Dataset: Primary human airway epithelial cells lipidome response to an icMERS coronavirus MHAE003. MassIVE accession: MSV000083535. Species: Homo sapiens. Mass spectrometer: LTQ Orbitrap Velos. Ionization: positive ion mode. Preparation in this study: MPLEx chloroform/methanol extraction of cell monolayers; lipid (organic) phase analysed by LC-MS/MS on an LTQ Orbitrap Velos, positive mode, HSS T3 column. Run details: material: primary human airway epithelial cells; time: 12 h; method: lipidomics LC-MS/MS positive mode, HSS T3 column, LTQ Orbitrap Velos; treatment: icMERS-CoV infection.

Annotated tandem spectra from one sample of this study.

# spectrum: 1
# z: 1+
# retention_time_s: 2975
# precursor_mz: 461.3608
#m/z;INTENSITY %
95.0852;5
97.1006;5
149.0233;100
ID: Composition C29H49O4+; not identified further. (p = 0.98)

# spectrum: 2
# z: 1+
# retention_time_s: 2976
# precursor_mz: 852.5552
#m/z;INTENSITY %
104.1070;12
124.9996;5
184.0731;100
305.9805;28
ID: Fragments are those of a phosphatidylcholine. Mass fits PC 42:11, C50H78NO8P, as [M+H]+.

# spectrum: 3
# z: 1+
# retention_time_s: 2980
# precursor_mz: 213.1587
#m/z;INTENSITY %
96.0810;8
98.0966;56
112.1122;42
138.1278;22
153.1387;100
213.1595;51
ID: C11H21N2O2+; most likely C11H20N2O2 as [M+H]+. No structure assigned. (p = 0.90)
